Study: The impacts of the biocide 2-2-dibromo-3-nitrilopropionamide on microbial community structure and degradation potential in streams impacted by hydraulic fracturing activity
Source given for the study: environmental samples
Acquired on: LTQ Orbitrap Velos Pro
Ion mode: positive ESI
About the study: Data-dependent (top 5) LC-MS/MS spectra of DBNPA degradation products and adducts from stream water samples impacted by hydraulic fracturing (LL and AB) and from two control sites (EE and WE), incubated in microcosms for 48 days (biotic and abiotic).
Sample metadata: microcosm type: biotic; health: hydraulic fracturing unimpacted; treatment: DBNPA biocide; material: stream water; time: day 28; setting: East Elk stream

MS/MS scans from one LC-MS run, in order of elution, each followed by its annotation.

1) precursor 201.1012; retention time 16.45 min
108.0444[100](C6H6NO+ (loss of C6H7N)) 120.0237[14] 159.1170[2] 159.9451[4] 165.0330[5] 174.0335[21] 184.0758[9](C12H10NO+ (loss of NH3)) 191.9246[15] 192.0440[6] 201.1024[3](C12H13N2O+ (precursor))
Call: Likely formula C12H12N2O ([M+H]+, ion C12H13N2O+). Estimated probability 0.90.
Structure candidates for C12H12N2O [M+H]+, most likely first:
  4,4`-Oxydianiline, Nc1ccc(Oc2ccc(N)cc2)cc1: 0.21
  2-(2-aminophenoxy)aniline, Nc1ccccc1Oc1ccccc1N: 0.13
  something else: 0.66

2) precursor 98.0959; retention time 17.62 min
56.0814[5] 61.9572[5] 65.9846[6] 69.0966[7] 70.0651[9](C4H8N+ (loss of C2H4)) 71.0000[5] 71.0854[16](C5H11+ (loss of HCN)) 81.0698[100](C6H9+ (loss of NH3))
Call: Ion formula C6H12N+; adduct and structure open. Estimated probability 0.97.

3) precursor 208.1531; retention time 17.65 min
70.0650[5](C4H8N+) 88.0756[11](C4H10NO+) 96.0807[9](C6H10N+) 114.0913[4](C6H12NO+ (loss of C3H10O3)) 120.0235[5] 132.1019[18](C6H14NO2+ (loss of C3H8O2)) 146.1175[100](C7H16NO2+ (loss of C2H6O2)) 150.1124[47](C6H16NO3+ (loss of C3H6O)) 172.1332[3] 190.1437[7](C9H20NO3+ (loss of H2O))
Call: Likely formula C9H21NO4 ([M+H]+, ion C9H22NO4+). Estimated probability 0.92.

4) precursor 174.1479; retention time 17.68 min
81.0698[2] 96.0808[1] 98.0964[33](C6H12N+ (loss of C3H8O2)) 112.1121[1] 114.0914[6](C6H12NO+ (loss of C3H8O)) 116.1070[29](C6H14NO+ (loss of C3H6O)) 120.0236[4] 138.1278[10](C9H16N+ (loss of 2 H2O)) 156.1034[1] 156.1383[100](C9H18NO+ (loss of H2O))
Call: Ion formula C9H20NO2+; adduct and structure open. Estimated probability 1.00.

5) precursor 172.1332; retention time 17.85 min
96.0807[8](C6H10N+ (loss of C3H8O2)) 113.0835[4] 113.1074[10] 114.0914[100](C6H12NO+ (loss of C3H6O)) 120.0236[9] 130.0863[4](C6H12NO2+ (loss of C3H6)) 136.1122[12](C9H14N+ (loss of 2 H2O)) 154.1227[69](C9H16NO+ (loss of H2O)) 154.1341[14] 155.1180[9]
Call: Ion formula C9H18NO2+; adduct and structure open. Estimated probability 0.99.

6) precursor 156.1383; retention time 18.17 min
58.0651[100](C3H8N+ (loss of C6H10O)) 83.0491[22](C5H7O+ (loss of C4H11N)) 110.0713[7] 111.0918[6] 120.0237[42] 137.1075[14] 138.1110[12] 138.9638[8] 139.1117[13](C9H15O+ (loss of NH3)) 139.1229[6]
Call: Likely formula C9H17NO ([M+H]+, ion C9H18NO+). Estimated probability 0.98.
Structure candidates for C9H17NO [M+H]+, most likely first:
  Triacetonamine, CC1(C)CC(=O)CC(C)(C)N1: 0.21
  3-amino-3,5,5-trimethylcyclohexan-1-one, CC1(C)CC(=O)CC(C)(N)C1: 0.06
  6-amino-2,6-dimethylhept-2-en-4-one, CC(C)=CC(=O)CC(C)(C)N: 0.03
  something else: 0.70

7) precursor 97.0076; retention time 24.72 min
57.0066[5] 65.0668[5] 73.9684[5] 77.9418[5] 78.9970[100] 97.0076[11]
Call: No annotation.

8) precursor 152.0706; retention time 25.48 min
90.9806[3] 107.0490[6](C7H7O+ (loss of CH3NO)) 108.0506[4] 111.0440[100](C6H7O2+ (loss of C2H3N)) 120.0236[30] 124.0752[8](C7H10NO+ (loss of CO)) 125.0599[38](C7H9O2+ (loss of HCN)) 135.0441[23](C8H7O2+ (loss of NH3)) 135.0558[3] 140.0918[3]
Call: Ion formula C8H10NO2+; adduct and structure open. Estimated probability 1.00.
